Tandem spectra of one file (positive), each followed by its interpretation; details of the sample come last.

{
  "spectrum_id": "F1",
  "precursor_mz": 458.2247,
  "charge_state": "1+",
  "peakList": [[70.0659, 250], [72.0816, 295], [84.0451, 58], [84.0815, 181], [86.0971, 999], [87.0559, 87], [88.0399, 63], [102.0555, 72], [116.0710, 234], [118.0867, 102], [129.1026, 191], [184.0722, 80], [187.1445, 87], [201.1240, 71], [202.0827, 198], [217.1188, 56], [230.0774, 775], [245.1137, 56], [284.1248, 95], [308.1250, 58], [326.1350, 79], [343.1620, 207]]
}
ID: Likely formula C19H31N5O8 ([M+H]+, ion C19H32N5O8+). Retention time: 8.2 min.
Assigned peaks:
- 70.0659 = C4H8N+
- 72.0816 = C4H10N+
- 84.0451 = C4H6NO+
- 84.0815 = C5H10N+
- 86.0971 = C5H12N+
- 87.0559 = C3H7N2O+
- 88.0399 = C3H6NO2+
- 102.0555 = C4H8NO2+
- 116.0710 = C5H10NO2+
- 118.0867 = C5H12NO2+
- 129.1026 = C6H13N2O+
- 184.0722 = C7H10N3O3+
- 187.1445 = C9H19N2O2+
- 201.1240 = C9H17N2O3+
- 202.0827 = C7H12N3O4+
- 217.1188 = C9H17N2O4+
- 230.0774 = C8H12N3O5+
- 245.1137 = C10H17N2O5+
- 284.1248 = C12H18N3O5+
- 308.1250 = C14H18N3O5+
- 326.1350 = C14H20N3O6+
- 343.1620 = C14H23N4O6+

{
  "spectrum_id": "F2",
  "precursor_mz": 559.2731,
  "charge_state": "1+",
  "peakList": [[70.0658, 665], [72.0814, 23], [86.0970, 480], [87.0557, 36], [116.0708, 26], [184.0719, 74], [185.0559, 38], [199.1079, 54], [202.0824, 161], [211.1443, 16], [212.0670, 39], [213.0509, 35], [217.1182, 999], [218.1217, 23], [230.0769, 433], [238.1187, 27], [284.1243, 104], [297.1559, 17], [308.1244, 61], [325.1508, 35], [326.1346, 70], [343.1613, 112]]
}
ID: Likely formula C23H38N6O10 ([M+H]+, ion C23H39N6O10+). Likely class: Polypeptides. Retention time: 8.2 min.
Assigned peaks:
- 70.0658 = C4H8N+
- 86.0970 = C5H12N+
- 184.0719 = C7H10N3O3+
- 199.1079 = C9H15N2O3+
- 202.0824 = C7H12N3O4+
- 230.0769 = C6H10N6O4+•

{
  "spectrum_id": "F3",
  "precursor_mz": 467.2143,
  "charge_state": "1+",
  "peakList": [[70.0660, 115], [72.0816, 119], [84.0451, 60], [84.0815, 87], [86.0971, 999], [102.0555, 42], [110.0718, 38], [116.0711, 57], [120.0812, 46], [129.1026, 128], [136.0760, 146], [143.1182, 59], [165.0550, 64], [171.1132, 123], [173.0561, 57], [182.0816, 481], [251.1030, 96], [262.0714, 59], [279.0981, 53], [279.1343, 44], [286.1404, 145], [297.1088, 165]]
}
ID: Likely formula C21H30N4O8 ([M+H]+, ion C21H31N4O8+). Likely class: Polypeptides. Retention time: 8.2 min.
Candidates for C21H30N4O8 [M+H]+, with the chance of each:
- CCC(C)C(N)C(=O)NCC(=O)NC(CC(=O)O)C(=O)NC(Cc1ccc(O)cc1)C(=O)O (in silico) 0.17
- other 0.83
Assigned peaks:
- 70.0660 = C4H8N+
- 72.0816 = C4H10N+
- 84.0451 = C4H6NO+
- 84.0815 = C5H10N+
- 86.0971 = C5H12N+
- 102.0555 = C4H8NO2+
- 116.0711 = C5H10NO2+
- 120.0812 = C8H10N+
- 129.1026 = C6H13N2O+
- 136.0760 = C8H10NO+
- 143.1182 = C7H15N2O+
- 165.0550 = C9H9O3+
- 171.1132 = C8H15N2O2+
- 173.0561 = C6H9N2O4+
- 182.0816 = C9H12NO3+
- 251.1030 = C12H15N2O4+
- 262.0714 = C13H12NO5+
- 279.0981 = C13H15N2O5+
- 279.1343 = C14H19N2O4+
- 286.1404 = C12H20N3O5+
- 297.1088 = C13H17N2O6+

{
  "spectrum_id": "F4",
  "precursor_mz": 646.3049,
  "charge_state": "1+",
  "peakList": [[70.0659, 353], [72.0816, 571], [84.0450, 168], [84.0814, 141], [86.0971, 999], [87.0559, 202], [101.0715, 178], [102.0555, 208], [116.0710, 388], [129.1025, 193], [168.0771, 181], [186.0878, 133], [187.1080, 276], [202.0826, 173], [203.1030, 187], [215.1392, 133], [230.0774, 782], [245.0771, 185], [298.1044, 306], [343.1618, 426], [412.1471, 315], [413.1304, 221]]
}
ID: Likely formula C26H43N7O12 ([M+H]+, ion C26H44N7O12+). Likely class: Carboxylic acids and derivatives. Retention time: 8.3 min.
Assigned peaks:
- 70.0659 = C4H8N+
- 72.0816 = C4H10N+
- 84.0450 = C4H6NO+
- 84.0814 = C5H10N+
- 86.0971 = C5H12N+
- 87.0559 = C3H7N2O+
- 101.0715 = C4H9N2O+
- 102.0555 = C4H8NO2+
- 116.0710 = C5H10NO2+
- 129.1025 = C6H13N2O+
- 168.0771 = C7H10N3O2+
- 186.0878 = C7H12N3O3+
- 187.1080 = C8H15N2O3+
- 202.0826 = C7H12N3O4+
- 203.1030 = C8H15N2O4+
- 215.1392 = C10H19N2O3+
- 230.0774 = C8H12N3O5+
- 245.0771 = C9H13N2O6+
- 298.1044 = C12H16N3O6+

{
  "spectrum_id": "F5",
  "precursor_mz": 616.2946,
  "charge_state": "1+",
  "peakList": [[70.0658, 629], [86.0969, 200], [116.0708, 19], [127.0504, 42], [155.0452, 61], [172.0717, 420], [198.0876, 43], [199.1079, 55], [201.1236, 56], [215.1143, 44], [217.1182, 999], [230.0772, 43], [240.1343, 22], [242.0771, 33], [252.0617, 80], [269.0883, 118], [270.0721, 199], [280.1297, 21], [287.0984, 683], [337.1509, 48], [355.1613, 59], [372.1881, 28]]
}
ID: Likely formula C25H41N7O11 ([M+H]+, ion C25H42N7O11+). Likely class: Peptidomimetics. Retention time: 8.3 min.
Assigned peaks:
- 70.0658 = C4H8N+
- 86.0969 = C5H12N+
- 127.0504 = C5H7N2O2+
- 155.0452 = C6H7N2O3+
- 172.0717 = C6H10N3O3+
- 198.0876 = C8H12N3O3+
- 199.1079 = C9H15N2O3+
- 201.1236 = C9H17N2O3+
- 215.1143 = C8H15N4O3+
- 252.0617 = C10H10N3O5+
- 287.0984 = C9H19O10+

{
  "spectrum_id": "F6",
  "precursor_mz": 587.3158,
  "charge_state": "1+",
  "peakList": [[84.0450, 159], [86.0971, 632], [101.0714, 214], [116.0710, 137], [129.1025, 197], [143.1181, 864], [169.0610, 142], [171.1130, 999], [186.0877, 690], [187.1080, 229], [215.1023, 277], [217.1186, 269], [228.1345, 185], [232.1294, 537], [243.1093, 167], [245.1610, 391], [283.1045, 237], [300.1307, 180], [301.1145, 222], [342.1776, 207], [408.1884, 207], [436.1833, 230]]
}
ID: Likely formula C24H42N8O9 ([M+H]+, ion C24H43N8O9+). Likely class: Carboxylic acids and derivatives. Retention time: 8.3 min.
Assigned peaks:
- 84.0450 = C4H6NO+
- 86.0971 = C5H12N+
- 101.0714 = C4H9N2O+
- 116.0710 = C5H10NO2+
- 129.1025 = C6H13N2O+
- 143.1181 = C7H15N2O+
- 169.0610 = C7H9N2O3+
- 171.1130 = C8H15N2O2+
- 186.0877 = C7H12N3O3+
- 187.1080 = C8H15N2O3+
- 215.1023 = C7H13N5O3+•
- 217.1186 = C9H17N2O4+
- 228.1345 = C10H18N3O3+
- 232.1294 = C9H18N3O4+
- 245.1610 = C10H21N4O3+
- 408.1884 = C18H26N5O6+

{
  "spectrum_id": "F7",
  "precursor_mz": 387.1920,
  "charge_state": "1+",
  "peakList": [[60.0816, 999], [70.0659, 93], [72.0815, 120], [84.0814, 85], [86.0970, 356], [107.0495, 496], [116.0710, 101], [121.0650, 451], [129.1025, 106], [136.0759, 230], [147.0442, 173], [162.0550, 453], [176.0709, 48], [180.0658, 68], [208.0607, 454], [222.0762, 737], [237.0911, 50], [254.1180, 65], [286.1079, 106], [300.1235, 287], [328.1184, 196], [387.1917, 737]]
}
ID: Likely formula C21H27N2O5 ([M]+, ion C21H27N2O5+). Likely class: Carboxylic acids and derivatives. Retention time: 8.3 min.
Candidates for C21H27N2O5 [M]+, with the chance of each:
- C[N+](C)(C)C(Cc1ccc(O)cc1)C(=O)NC(Cc1ccc(O)cc1)C(=O)O (in silico) 0.22
- other 0.78
Assigned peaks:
- 60.0816 = C3H10N+
- 70.0659 = C4H8N+
- 72.0815 = C4H10N+
- 84.0814 = C5H10N+
- 86.0970 = C5H12N+
- 107.0495 = C7H7O+
- 116.0710 = C5H10NO2+
- 121.0650 = C8H9O+
- 129.1025 = C6H13N2O+
- 136.0759 = C8H10NO+
- 147.0442 = C9H7O2+
- 162.0550 = C9H8NO2+
- 176.0709 = C10H10NO2+
- 180.0658 = C9H10NO3+
- 208.0607 = C10H10NO4+
- 222.0762 = C11H12NO4+
- 237.0911 = C16H13O2+
- 254.1180 = C16H16NO2+
- 286.1079 = C16H16NO4+
- 300.1235 = C17H18NO4+
- 328.1184 = C18H18NO5+
- 387.1917 = precursor

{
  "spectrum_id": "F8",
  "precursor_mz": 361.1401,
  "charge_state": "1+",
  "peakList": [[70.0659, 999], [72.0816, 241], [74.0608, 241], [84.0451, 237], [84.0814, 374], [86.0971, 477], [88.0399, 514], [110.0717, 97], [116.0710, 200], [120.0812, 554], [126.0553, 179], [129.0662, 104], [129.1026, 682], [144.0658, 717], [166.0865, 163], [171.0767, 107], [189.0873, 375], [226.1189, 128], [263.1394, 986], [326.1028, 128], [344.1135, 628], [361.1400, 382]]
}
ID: Best ion formula, uncertain: C18H21N2O6+. Retention time: 8.4 min.
Assigned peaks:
- 70.0659 = C4H8N+
- 72.0816 = C4H10N+
- 74.0608 = C3H8NO+
- 84.0451 = C4H6NO+
- 84.0814 = C5H10N+
- 86.0971 = C5H12N+
- 88.0399 = C3H6NO2+
- 116.0710 = C5H10NO2+
- 120.0812 = C8H10N+
- 126.0553 = C6H8NO2+
- 129.0662 = C5H9N2O2+
- 129.1026 = C6H13N2O+
- 144.0658 = C6H10NO3+
- 166.0865 = C9H12NO2+
- 171.0767 = C7H11N2O3+
- 189.0873 = C7H13N2O4+
- 263.1394 = C14H19N2O3+
- 326.1028 = C18H16NO5+
- 344.1135 = C18H18NO6+
- 361.1400 = precursor

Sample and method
Organism: Mus musculus
Acquired on: Q-Exactive
Study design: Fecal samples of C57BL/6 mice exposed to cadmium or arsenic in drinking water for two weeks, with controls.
Material: feces
Time: 2 weeks exposure
Method: nanoLC Q-Exactive positive DDA
Strain: C57BL/6
Medium: drinking water
Dataset: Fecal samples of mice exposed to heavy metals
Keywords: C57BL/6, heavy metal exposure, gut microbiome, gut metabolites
